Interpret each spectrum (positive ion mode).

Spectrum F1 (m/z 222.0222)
81.0336   194 = C5H5O+
109.0284   332 = C6H5O2+
114.0008   1000 = C4H4NOS+
119.0493   39
152.0169   48 = C7H6NOS+ (loss of C3H2O2)
157.9907   52 = C5H4NO3S+ (loss of C5H4)
160.0216   133 = C9H6NS+ (loss of CH2O3)
166.0320   201 = C8H8NOS+ (loss of C2O2)
176.0163   136 = C9H6NOS+ (loss of CH2O2)
178.1233   28
194.0268   402 = C9H8NO2S+ (loss of CO)
204.0108   118 = C10H6NO2S+ (loss of H2O)
222.0218   151 = C10H8NO3S+ (precursor)
What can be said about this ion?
C10H8NO3S+; most likely C10H7NO3S as [M+H]+. No structure assigned. (p = 0.72). Eluted at 2.9 min.

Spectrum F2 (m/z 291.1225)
115.0542   363 = C9H7+
131.0490   119 = C9H7O+
133.0646   178 = C9H9O+
159.0440   304 = C10H7O2+
167.0854   191 = C13H11+
169.0645   112 = C12H9O+
171.0804   172 = C12H11O+
173.0596   105 = C11H9O2+
175.0751   295 = C11H11O2+
185.0961   178 = C13H13O+
187.0751   374 = C12H11O2+
195.0803   123 = C14H11O+ (loss of C2H8O4)
213.0909   1000 = C14H13O2+ (loss of C2H6O3)
215.0703   127 = C13H11O3+ (loss of C3H8O2)
231.1014   849 = C14H15O3+ (loss of C2H4O2)
233.0805   188 = C13H13O4+ (loss of C3H6O)
255.1012   394 = C16H15O3+ (loss of 2 H2O)
273.1119   293 = C16H17O4+ (loss of H2O)
What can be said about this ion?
C16H19O5+; most likely C16H18O5 as [M+H]+. No structure assigned. (p = 0.94). Eluted at 2.8 min.
Possible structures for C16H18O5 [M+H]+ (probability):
  CC(=O)CC(=O)CCCC1Cc2cccc(O)c2C(=O)O1 (in silico), p=13%
  other, p=87%

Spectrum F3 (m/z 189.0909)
91.0541   125 = C7H7+ (loss of C5H6O2)
105.0335   96 = C7H5O+ (loss of C5H8O)
105.0698   321 = C8H9+ (loss of C4H4O2)
117.0693   22
128.0619   143 = C10H8+•
129.0697   451 = C10H9+ (loss of C2H4O2)
133.0645   22
143.0854   1000 = C11H11+ (loss of CH2O2)
145.0647   435 = C10H9O+ (loss of C2H4O)
153.0697   866 = C12H9+ (loss of 2 H2O)
161.0594   124 = C10H9O2+ (loss of C2H4)
161.0960   477 = C11H13O+ (loss of CO)
171.0803   434 = C12H11O+ (loss of H2O)
171.1160   74
189.0905   630 = C12H13O2+ (precursor)
Identity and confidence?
The ion is C12H13O2+. (p = 1.00). Eluted at 2.7 min.

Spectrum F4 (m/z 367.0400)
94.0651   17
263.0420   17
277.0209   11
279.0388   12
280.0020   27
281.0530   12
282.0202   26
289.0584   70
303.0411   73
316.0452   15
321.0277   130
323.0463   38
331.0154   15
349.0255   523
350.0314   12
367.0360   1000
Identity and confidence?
No confident match or formula. Eluted at 3.5 min.

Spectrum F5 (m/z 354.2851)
99.0806   44 = C6H11O+
102.0552   282
113.9324   47
115.0756   54 = C6H11O2+
117.0910   1000 = C6H13O2+
125.0864   35
131.0703   53 = C6H11O3+
133.8246   41
175.1327   252 = C9H19O3+
180.0140   93
187.0213   139
193.1440   55 = C9H21O4+
240.8264   37
248.9832   41
309.2270   567 = C15H33O6+ (loss of C2H7N)
Which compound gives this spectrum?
The ion is C17H40NO6+. Likely class: Organooxygen compounds. (p = 0.99). Eluted at 2.8 min.

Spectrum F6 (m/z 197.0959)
81.0700   11
95.0854   32
109.1012   14
113.0594   50
119.0855   13
121.0478   11
123.0801   11
137.0960   14
141.0697   407 = C11H9+ (loss of C3H4O)
151.1122   13
155.0854   88 = C12H11+ (loss of C2H2O)
161.1327   13
167.0856   11
169.1014   100 = C13H13+ (loss of CO)
169.1221   12
178.0775   13
179.0855   341 = C14H11+ (loss of H2O)
197.0959   1000 = C14H13O+ (precursor)
Best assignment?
The ion is C14H13O+. (p = 1.00). Eluted at 3.0 min.

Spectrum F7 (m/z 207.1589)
83.0857   35
89.0597   1000 = C4H9O2+ (piece *CCOCCO)
101.0960   141 = C6H13O+ (piece *CCOCCCC)
107.0704   34
133.0858   121 = C6H13O3+ (piece *CCOCCOCCO)
143.0858   58
145.0646   77
151.0961   72 = C6H15O4+ (piece *OCCOCCOCCO)
161.0959   69
189.0908   94
What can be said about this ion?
[M+H]+ of C10H22O4: Triethylene glycol monobutyl ether, CCCCOCCOCCOCCO. Likely class: Organooxygen compounds. (p = 0.96). Eluted at 2.7 min.
Possible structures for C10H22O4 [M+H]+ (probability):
  Triethylene glycol monobutyl ether, CCCCOCCOCCOCCO, p=96%
  other, p=4%

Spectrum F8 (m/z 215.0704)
131.0855   33
141.0698   154 = C11H9+ (loss of C2H2O3)
153.0695   20
159.0441   62 = C10H7O2+ (loss of C3H4O)
159.0800   25
169.0647   1000 = C12H9O+ (loss of CH2O2)
187.0753   137 = C12H11O2+ (loss of CO)
215.0704   21 = C13H11O3+ (precursor)
What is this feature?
The ion is C13H11O3+. (p = 0.99). Eluted at 2.6 min.

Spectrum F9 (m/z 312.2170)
98.0964   79 = C6H12N+
166.1230   18 = C10H16NO+
168.1018   19 = C9H14NO2+
208.1698   129 = C13H22NO+
221.1538   26 = C14H21O2+ (loss of C3H9NO2)
227.1273   39 = C12H19O4+ (loss of C5H11N)
234.1854   33 = C15H24NO+ (loss of C2H6O3)
236.2007   243 = C15H26NO+ (loss of C2H4O3)
237.2090   37
239.1273   48 = C13H19O4+ (loss of C4H11N)
252.1583   45 = C14H22NO3+ (loss of C3H8O)
252.1956   335 = C15H26NO2+ (loss of C2H4O2)
253.2032   70
280.0638   23
280.1913   28 = C16H26NO3+ (loss of CH4O)
281.1741   28 = C16H25O4+ (loss of CH5N)
294.2103   103
312.2155   1000 = C17H30NO4+ (precursor)
Best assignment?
The ion is C17H30NO4+. (p = 0.95). Eluted at 3.4 min.
Possible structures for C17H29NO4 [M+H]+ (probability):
  CCCCCCC(C)(O)C(=O)C1=CC(OC)(C(C)C)N=C1O, p=19%
  other, p=81%

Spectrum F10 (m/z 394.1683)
129.0696   59 = C10H9+
157.1011   56 = C12H13+
163.0211   119 = C9H7OS+
169.1014   48 = C13H13+
181.1010   126 = C14H13+
191.0889   69 = C12H15S+
195.1168   49 = C15H15+
197.0958   54 = C14H13O+
201.0731   615 = C13H13S+
211.0574   284 = C14H11S+
229.0681   84 = C14H13OS+
247.0786   221 = C14H15O2S+
273.0938   61 = C16H17O2S+
291.1044   330 = C16H19O3S+
319.0997   136 = C17H19O4S+ (loss of C3H9NO)
348.1626   64 = C19H26NO3S+ (loss of CH2O2)
376.1575   68 = C20H26NO4S+ (loss of H2O)
394.1682   1000 = C20H28NO5S+ (precursor)
Best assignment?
Tentative composition C20H28NO5S+. (p = 0.65). Eluted at 3.1 min.

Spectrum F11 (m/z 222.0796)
86.9900   250 = C3H3OS+
102.0371   151 = C4H8NS+
104.0705   1000 = C4H10NO2+
116.0706   74 = C5H10NO2+
119.0161   300 = C4H7O2S+
119.0491   83 = C8H7O+
162.0583   821 = C6H12NO2S+ (loss of C2H4O2)
178.1221   33
222.0793   163 = C8H16NO4S+ (precursor)
Annotation?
C8H16NO4S+; most likely C8H15NO4S as [M+H]+. No structure assigned. Likely class: Carboxylic acids and derivatives. (p = 0.81). Eluted at 2.6 min.

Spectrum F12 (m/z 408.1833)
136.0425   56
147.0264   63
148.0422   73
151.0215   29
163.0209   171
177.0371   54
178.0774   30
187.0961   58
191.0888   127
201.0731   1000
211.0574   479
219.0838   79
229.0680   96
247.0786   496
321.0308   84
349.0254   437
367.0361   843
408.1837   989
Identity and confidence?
No confident match or formula. Eluted at 3.5 min.

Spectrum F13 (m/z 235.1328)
83.0492   41 = C5H7O+
105.0698   464 = C8H9+
117.0698   69 = C9H9+
129.0698   248 = C10H9+
133.0648   128 = C9H9O+
141.0697   21
143.0852   106 = C11H11+ (loss of C3H8O3)
153.0699   21
157.0647   37
166.0776   105 = C13H10+•
169.1011   42 = C13H13+ (loss of CH6O3)
171.1167   500 = C13H15+ (loss of CH2O2 + H2O)
181.1011   1000 = C14H13+ (loss of 3 H2O)
189.1270   37
199.1118   35
235.1320   54 = C14H19O3+ (precursor)
Annotation?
The ion is C14H19O3+. (p = 1.00). Eluted at 2.9 min.

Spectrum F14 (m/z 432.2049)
85.1012   156 = C6H13+
88.0216   121 = C3H6NS+
102.0549   308 = C4H8NO2+
113.0959   112 = C7H13O+
134.0270   151 = C4H8NO2S+
136.0425   167 = C4H10NO2S+
185.0806   272 = C9H13O4+
217.0526   87 = C9H13O4S+
224.0742   93 = C11H14NO2S+
242.0842   68 = C11H16NO3S+
270.0791   1000 = C12H16NO4S+
313.1461   170 = C16H25O4S+
329.1412   81 = C16H25O5S+
383.1520   557 = C19H27O6S+ (loss of CH7NO)
386.1990   170 = C19H32NO5S+ (loss of CH2O2)
396.1833   102 = C20H30NO5S+ (loss of 2 H2O)
414.1945   78 = C20H32NO6S+ (loss of H2O)
432.2046   907 = C20H34NO7S+ (precursor)
What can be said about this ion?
C20H34NO7S+; most likely C20H33NO7S as [M+H]+. No structure assigned. Likely class: Carboxylic acids and derivatives. (p = 0.86). Eluted at 3.2 min.

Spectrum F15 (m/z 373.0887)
88.0392   48 = C3H6NO2+
107.0492   70 = C7H7O+
112.0392   152 = C5H6NO2+
118.0319   138 = C4H8NOS+
121.0282   247 = C7H5O2+
131.0490   44 = C9H7O+
134.0269   59 = C4H8NO2S+
136.0426   167 = C4H10NO2S+
146.0269   1000 = C5H8NO2S+
146.0592   88 = C9H8NO+
172.0424   81 = C7H10NO2S+
174.0547   336 = C10H8NO2+
176.0703   85 = C10H10NO2+
206.0271   125 = C10H8NO2S+
206.0809   402 = C11H12NO3+
238.0530   59 = C11H12NO3S+
240.0139   41 = C10H10NO2S2+
373.0865   61 = C15H21N2O5S2+ (precursor)
Which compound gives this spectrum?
C15H21N2O5S2+; most likely C15H20N2O5S2 as [M+H]+. No structure assigned. Likely class: Carboxylic acids and derivatives. (p = 0.90). Eluted at 3.1 min.

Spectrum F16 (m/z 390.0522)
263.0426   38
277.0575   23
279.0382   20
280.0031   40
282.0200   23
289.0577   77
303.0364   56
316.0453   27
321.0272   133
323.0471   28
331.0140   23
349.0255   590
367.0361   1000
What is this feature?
Unassigned. Eluted at 2.9 min.

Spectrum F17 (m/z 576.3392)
86.0965   219 = C5H12N+
116.0705   123 = C5H10NO2+
120.0807   1000 = C8H10N+
173.1278   29
183.1130   57 = C9H15N2O2+
201.1232   51 = C9H17N2O3+
207.1126   48 = C11H15N2O2+
229.1547   82 = C11H21N2O3+
233.1654   51 = C14H21N2O+
235.1078   53 = C12H15N2O3+
261.1594   26
330.1808   275 = C18H24N3O3+
348.1914   194 = C18H26N3O4+
433.2812   108 = C23H37N4O4+
461.2760   56 = C24H37N4O5+
What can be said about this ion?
C29H46N5O7+; most likely C29H45N5O7 as [M+H]+. No structure assigned. Likely class: Polypeptides. (p = 1.00). Eluted at 3.1 min.
Possible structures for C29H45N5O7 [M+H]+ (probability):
  CCC(C)C(NC(=O)C(CC(C)C)NC(=O)C(CO)NC(=O)C(N)Cc1ccccc1)C(=O)N1CCCC1C(=O)O (in silico), p=6%
  CCC(C)C(NC(=O)C(N)Cc1ccccc1)C(=O)NC(CO)C(=O)NC(C(=O)N1CCCC1C(=O)O)C(C)CC (in silico), p=4%
  other, p=90%

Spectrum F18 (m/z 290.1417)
86.9900   64 = C3H3OS+
93.0699   36 = C7H9+
95.0857   51 = C7H11+
97.1012   104 = C7H13+
116.0706   82 = C5H10NO2+
119.0161   106 = C4H7O2S+
123.0804   42 = C8H11O+
125.0963   17 = C8H13O+
137.0418   85 = C8H9S+
141.0909   65 = C8H13O2+
147.0111   313 = C5H7O3S+
154.1224   105 = C9H16NO+
155.0524   29 = C8H11OS+
172.1331   312 = C9H18NO2+
230.1204   61 = C11H20NO2S+ (loss of C2H4O2)
259.0996   108 = C12H19O4S+ (loss of CH5N)
261.1152   56 = C12H21O4S+ (loss of CH3N)
290.1416   1000 = C13H24NO4S+ (precursor)
Identity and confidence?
Tentative composition C13H24NO4S+. (p = 0.81). Eluted at 2.8 min.

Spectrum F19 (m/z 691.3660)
86.0964   481 = C5H12N+
116.0707   366 = C5H10NO2+
120.0804   925 = C8H10N+
183.1121   94 = C9H15N2O2+
201.1230   1000 = C9H17N2O3+
207.1129   360 = C11H15N2O2+
229.1181   508 = C10H17N2O4+
229.1544   258 = C11H21N2O3+
235.1078   187 = C12H15N2O3+
280.1274   80
298.1393   895 = C13H20N3O5+
316.1506   237 = C13H22N3O6+
330.1807   107 = C18H24N3O3+
348.1928   71
435.2263   76 = C26H31N2O4+
445.2065   589
463.2182   182 = C22H31N4O7+
576.3000   280
What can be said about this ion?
C33H51N6O10+; most likely C33H50N6O10 as [M+H]+. No structure assigned. Likely class: Polypeptides. (p = 0.97). Eluted at 3.1 min.

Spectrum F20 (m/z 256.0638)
86.9899   158 = C3H3OS+
119.0160   183 = C4H7O2S+
120.0443   385 = C7H6NO+
150.0371   32
178.0320   996 = C9H8NOS+ (loss of C2H6O3)
206.0269   1000 = C10H8NO2S+ (loss of CH6O2)
220.0431   32
224.0376   281 = C10H10NO3S+ (loss of CH4O)
238.0531   355 = C11H12NO3S+ (loss of H2O)
256.0635   300 = C11H14NO4S+ (precursor)
What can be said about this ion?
C11H14NO4S+; most likely C11H13NO4S as [M+H]+. No structure assigned. (p = 0.98). Eluted at 2.9 min.

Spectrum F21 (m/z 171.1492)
83.0856   117 = C6H11+ (loss of C3H8N2O)
88.9526   40
89.0709   750 = C3H9N2O+ (loss of C6H10)
171.1491   1000 = C9H19N2O+ (precursor)
Annotation?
C9H19N2O+; most likely C9H18N2O as [M+H]+. No structure assigned. (p = 0.94). Eluted at 2.8 min.
Possible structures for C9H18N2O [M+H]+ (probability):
  2-amino-N-cyclohexylpropanamide, CC(N)C(=O)NC1CCCCC1, p=8%
  2-(methylamino)-N-(1-methylcyclopentyl)acetamide, CNCC(=O)NC1(C)CCCC1, p=4%
  1-Cyclohexyl-3-ethylurea, CCNC(=O)NC1CCCCC1, p=4%
  other, p=84%

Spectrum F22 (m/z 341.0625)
82.0652   76 = C5H8N+
88.0214   68 = C3H6NS+
88.0392   117 = C3H6NO2+
100.0212   76 = C4H6NS+
128.0527   685 = C6H10NS+
134.0269   496 = C4H8NO2S+
146.0270   456 = C5H8NO2S+
146.0593   98 = C9H8NO+
172.0425   791 = C7H10NO2S+
174.0548   196 = C10H8NO2+
175.0627   435 = C10H9NO2+•
176.0703   70 = C10H10NO2+
196.0425   85 = C9H10NO2S+
206.0270   1000 = C10H8NO2S+
208.0426   476 = C10H10NO2S+
237.9983   68 = C10H8NO2S2+
240.0145   205 = C10H10NO2S2+
341.0621   926 = C14H17N2O4S2+ (precursor)
Best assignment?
C14H17N2O4S2+; most likely C14H16N2O4S2 as [M+H]+. No structure assigned. Likely class: Carboxylic acids and derivatives. (p = 0.94). Eluted at 3.1 min.

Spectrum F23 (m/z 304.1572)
91.0543   35 = C7H7+
93.0699   86 = C7H9+
102.0549   50 = C4H8NO2+
107.0853   44 = C8H11+
109.1013   36 = C8H13+
135.0802   108 = C9H11O+
139.1115   58 = C9H15O+
141.0733   40 = C8H13S+
146.0269   44 = C5H8NO2S+
151.0575   101 = C9H11S+
168.1380   116 = C10H18NO+
169.0682   87 = C9H13OS+
200.1642   306 = C11H22NO2+
244.1365   67 = C12H22NO2S+ (loss of C2H4O2)
258.1516   76 = C13H24NO2S+ (loss of CH2O2)
272.1308   83 = C13H22NO3S+ (loss of CH4O)
273.1151   314 = C13H21O4S+ (loss of CH5N)
304.1572   1000 = C14H26NO4S+ (precursor)
Best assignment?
C14H26NO4S+; most likely C14H25NO4S as [M+H]+. No structure assigned. (p = 0.98). Eluted at 2.9 min.

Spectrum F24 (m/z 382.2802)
97.0648   204 = C6H9O+
101.0961   25
115.0753   1000 = C6H11O2+
117.0909   402 = C6H13O2+
173.1171   67 = C9H17O3+
175.1325   111 = C9H19O3+
231.1589   51
233.1747   24
Best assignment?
C18H40NO7+; most likely C18H36O7 as [M+NH4]+. No structure assigned. Likely class: Organooxygen compounds. (p = 0.99). Eluted at 3.2 min.
Possible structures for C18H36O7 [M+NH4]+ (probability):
  CC(O)COC(C)COC(C)COC(C)COC(C)COCC1CO1 (in silico), p=7%
  CC(O)COC(C)COCC(C)OCC(C)OCC1COC(C)(C)O1, p=4%
  CC(=O)COCC(C)OCC(C)OCC(C)OCC(C)OCC(C)O (in silico), p=3%
  other, p=86%

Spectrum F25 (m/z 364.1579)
84.0445   97 = C4H6NO+
88.0214   26 = C3H6NS+
88.0757   28 = C4H10NO+
102.0549   105 = C4H8NO2+
105.0697   31 = C8H9+
113.0598   47 = C6H9O2+
129.0698   358 = C10H9+
131.0855   30 = C10H11+
146.0272   99 = C5H8NO2S+
167.0854   68 = C13H11+
169.1011   117 = C13H13+
183.1166   34 = C14H15+
188.0374   42 = C7H10NO3S+
193.1008   83 = C15H13+
211.1117   197 = C15H15O+
260.1643   159 = C16H22NO2+
346.1465   41 = C19H24NO3S+ (loss of H2O)
364.1576   1000 = C19H26NO4S+ (precursor)
Which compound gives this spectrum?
Tentative composition C19H26NO4S+. (p = 0.88). Eluted at 3.4 min.

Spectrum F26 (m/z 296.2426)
87.0805   1000 = C5H11O+
117.0908   47 = C6H13O2+
145.1222   413 = C8H17O2+
203.1638   25
226.1431   31
279.2165   203 = C14H31O5+ (loss of NH3)
Best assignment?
C14H34NO5+; most likely C14H30O5 as [M+NH4]+. No structure assigned. Likely class: Organooxygen compounds. (p = 0.98). Eluted at 3.3 min.
Possible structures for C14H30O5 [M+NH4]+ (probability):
  CCOCC(C)OCC(C)OCC(C)OCC(C)O, p=42%
  2-[2-[2-(2-ethoxypropoxy)propoxy]propoxy]propan-1-ol, CCOC(C)COC(C)COC(C)COC(C)CO, p=4%
  other, p=54%

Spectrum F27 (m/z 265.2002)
99.0803   39
117.0909   1000 = C6H13O2+
131.1068   40
149.1169   67 = C7H17O3+
166.1538   33
175.1328   156 = C9H19O3+ (loss of C4H10O2)
249.1840   30
265.2001   145 = C13H29O5+ (precursor)
Which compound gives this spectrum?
C13H29O5+; most likely C13H28O5 as [M+H]+. No structure assigned. Likely class: Organooxygen compounds. (p = 0.99). Eluted at 2.8 min.
Possible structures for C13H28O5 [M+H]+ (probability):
  3-[3-[3-(3-methoxypropoxy)propoxy]propoxy]propan-1-ol, COCCCOCCCOCCCOCCCO, p=10%
  2-[2-[2-(2-methoxypropoxy)propoxy]propoxy]propan-1-ol, COC(C)COC(C)COC(C)COC(C)CO, p=9%
  COCC(C)OCC(C)OCC(C)OCC(C)O, p=6%
  other, p=75%

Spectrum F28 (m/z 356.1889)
88.0216   67 = C3H6NS+
88.0393   22 = C3H6NO2+
102.0549   156 = C4H8NO2+
134.0268   253 = C4H8NO2S+
146.0266   48 = C5H8NO2S+
153.0913   34 = C9H13O2+
165.0908   14
181.1096   25
221.1537   90 = C14H21O2+
225.1303   55 = C13H21OS+
252.1953   526 = C15H26NO2+
253.1259   103 = C14H21O2S+
255.1408   95 = C14H23O2S+
310.1827   295 = C17H28NO2S+ (loss of CH2O2)
324.1451   26
325.1472   63 = C17H25O4S+ (loss of CH5N)
338.0502   25
356.1889   1000 = C18H30NO4S+ (precursor)
Annotation?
C18H30NO4S+; most likely C18H29NO4S as [M+H]+. No structure assigned. (p = 0.81). Eluted at 3.2 min.

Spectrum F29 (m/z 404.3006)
81.0700   72 = C6H9+
90.0549   1000 = C3H8NO2+
95.0854   55 = C7H11+
107.0853   33
109.1011   65 = C8H13+
121.1011   40
167.1082   38
243.2103   37
261.2209   54 = C18H29O+
271.7311   40
279.2317   66 = C18H31O2+
322.2740   148 = C20H36NO2+ (loss of CH6O4)
333.1921   31
350.2690   167 = C21H36NO3+ (loss of 3 H2O)
368.2793   126 = C21H38NO4+ (loss of 2 H2O)
Which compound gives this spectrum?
C21H42NO6+; most likely C21H41NO6 as [M+H]+. No structure assigned. Likely class: Carboxylic acids and derivatives. (p = 0.97). Eluted at 3.4 min.

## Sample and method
Species: Pseudomonas
MS platform: Q Exactive
Study design: Bioactivity-guided fractionation of a crude Pseudomonas extract. The extract was separated by solid-phase extraction steps and numbered fractions, which were analysed by LC-MS/MS.
Sample: fraction: 16
Title: Fractions Pseudomonas
Keywords: Bioactivity guided fractionation
